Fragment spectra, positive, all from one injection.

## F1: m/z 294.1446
70.066 71
84.044 130 C4H6NO+
84.082 206
95.061 60
103.053 77
110.072 236
118.062 68
120.080 999 C8H10N+
123.047 63
129.101 191 C6H13N2O+
130.050 462 C5H8NO3+
131.051 91
136.074 225 C8H10NO+
147.076 226 C5H11N2O3+
147.111 88
150.057 77
152.054 116
156.077 112
159.091 79
165.056 116
166.071 82
182.082 59
What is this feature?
Level 3: C14H19N3O4 | [M+H]+ | Phe-Gln or isomer | NC(=O)CCC(NC(=O)C(N)Cc1ccccc1)C(=O)O. Belongs to Organic acids and derivatives > Carboxylic acids and derivatives. Eluted at 0.5 min.

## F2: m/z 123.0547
78.034 243 C5H4N+ (loss of CH3NO)
79.041 64
80.050 999 C5H6N+ (loss of HNCO)
81.053 45
96.045 356 C5H6NO+ (loss of HCN)
105.045 72 C6H5N2+ (loss of H2O)
106.029 34
123.054 708 C6H7N2O+ precursor
Best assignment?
Nicotinamide, NC(=O)c1cccnc1; C6H6N2O, [M+H]+. No standard was run. Class: Pyridines and derivatives. (p = 0.91). Eluted at 0.3 min.
Possible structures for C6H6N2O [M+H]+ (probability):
  Nicotinamide, NC(=O)c1cccnc1, p=0.91
  something else, p=0.09

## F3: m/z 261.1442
84.045 999 C4H6NO+
84.082 80
85.048 62
86.072 36
86.097 745 C5H12N+
87.100 32
102.055 401 C4H8NO2+
110.070 61
116.073 32
120.082 45 C8H10N+
129.068 37
129.101 49 C6H13N2O+
132.101 439 C6H14NO2+
136.075 39
152.111 32
161.096 32
197.128 324 C10H17N2O2+ (loss of CH2O2 + H2O)
243.132 30
Identity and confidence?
C11H21N2O5+; most likely C11H20N2O5 as [M+H]+. No structure assigned. Class: Carboxylic acids and derivatives. (p = 1.00). Eluted at 0.7 min.
Possible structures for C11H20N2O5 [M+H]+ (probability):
  Glu-Leu, CC(C)CC(NC(=O)C(N)CCC(=O)O)C(=O)O, p=0.50
  glutamylisoleucine, CCC(C)C(NC(=O)C(N)CCC(=O)O)C(=O)O, p=0.04
  something else, p=0.46

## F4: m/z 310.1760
70.067 34
83.062 40 C4H7N2+
84.082 62
85.029 47 C4H5O2+
95.061 79 C5H7N2+
110.071 999 C5H8N3+
111.073 51
112.086 42 C5H10N3+
126.093 49
129.100 54 C6H13N2O+
136.082 61
147.112 66
156.077 344
175.118 42
213.051 37
213.119 44
228.142 37
246.159 41 C14H20N3O+ (loss of CH2O2 + H2O)
264.171 878 C14H22N3O2+ (loss of CH2O2)
265.174 122
266.179 33
310.176 591 C15H24N3O4+ precursor
Annotation?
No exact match. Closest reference: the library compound, CCCCCCCCC(=O)NC(Cc1c[nH]cn1)C(=O)O ([M+H]+ 296.1969), shifted by +13.9793 (+O -H2). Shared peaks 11, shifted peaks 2. Formula C15H23N3O4, [M+H]+. Treat the relationship as a lead only. Eluted at 0.6 min.

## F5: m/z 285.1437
138.054 109 C7H8NO2+
149.071 55
151.087 51
166.049 31
179.081 62 C9H11N2O2+
193.097 66
195.076 91
195.112 97 C10H15N2O2+ (loss of C3H6O3)
197.092 999 C9H13N2O3+ (loss of C4H8O2)
198.094 91
211.107 43
223.072 36
224.115 80
225.122 70
226.131 253
227.134 31
239.103 102 C11H15N2O4+ (loss of C2H6O)
241.081 777 C10H13N2O5+ (loss of C3H8)
242.084 85
270.120 227
271.124 35
285.144 479 C13H21N2O5+ precursor
What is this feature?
Level 3: C13H20N2O5 | [M+H]+ | Palythene or isomer | CC=CNC1=C(OC)C(=NCC(=O)O)CC(O)(CO)C1 The spectrum does not separate it from CCC=NC1=C(OC)C(=NCC(=O)O)CC(O)(CO)C1. Class: Organic acids and derivatives / Carboxylic acids and derivatives. Eluted at 0.5 min.

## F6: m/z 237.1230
103.054 70 C8H7+
120.080 999 C8H10N+
121.083 102
131.047 46 C9H7O+
166.086 133 C9H12NO2+ (loss of C3H5NO)
Best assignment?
C12H17N2O3+; most likely C12H16N2O3 as [M+H]+. No structure assigned. Class: Carboxylic acids and derivatives. (p = 0.97). Eluted at 1.0 min.
Possible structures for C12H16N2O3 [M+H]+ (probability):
  2-(ethylcarbamoylamino)-3-phenylpropanoic acid, CCNC(=O)NC(Cc1ccccc1)C(=O)O, p=0.14
  Ala-phe, CC(N)C(=O)NC(Cc1ccccc1)C(=O)O, p=0.11
  beta-Ala-Phe, NCCC(=O)NC(Cc1ccccc1)C(=O)O, p=0.05
  something else, p=0.70

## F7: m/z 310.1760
84.082 33
95.060 109 C5H7N2+
107.059 64 C6H7N2+
110.071 589 C5H8N3+
111.054 54 C5H7N2O+
131.060 57 C8H7N2+
133.076 44 C8H9N2+
136.078 56
148.087 64 C8H10N3+
156.075 135 C6H10N3O2+
202.131 33
219.148 315 C13H19N2O+ (loss of C2H5NO3)
220.148 39
236.151 54
246.159 366 C14H20N3O+ (loss of CH2O2 + H2O)
247.163 128
249.159 81 C14H21N2O2+ (loss of CH3NO2)
264.171 999 C14H22N3O2+ (loss of CH2O2)
265.171 190
266.182 70 C14H24N3O2+ (loss of CO2)
292.164 60 C15H22N3O3+ (loss of H2O)
310.177 512 C15H24N3O4+ precursor
What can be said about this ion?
C15H24N3O4+; most likely C15H23N3O4 as [M+H]+. No structure assigned. Class: Carboxylic acids and derivatives. (p = 0.87). Eluted at 1.0 min.

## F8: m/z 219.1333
83.058 55 C4H7N2+
84.081 81 C5H10N+
86.097 387 C5H12N+
87.102 57
93.046 66
95.058 43 C5H7N2+
103.052 60 C8H7+
110.072 999
111.075 66
120.081 106 C8H10N+ (loss of CH9NO4)
124.072 94
130.064 618 C9H8N+ (loss of H11NO4)
132.044 656
132.104 96
133.048 46
153.011 50
156.075 335
157.075 220
158.060 664
159.062 55
173.126 48 C8H17N2O2+ (loss of CH2O2)
175.086 129
What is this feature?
The ion is C9H19N2O4+. Class: Carboxylic acids and derivatives. (p = 0.99). Eluted at 0.6 min.

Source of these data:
Source given for the study: food metagenome
Instrument: maXis
Run details: material: Mackerel_raw; extract: ethanol-water (19:1); method: C18 reverse phase UHPLC, ESI positive, Bruker maXis impact HD; setting: solid material, frozen
Dataset: GFOP - Food - Beverage - Data set 1
Repository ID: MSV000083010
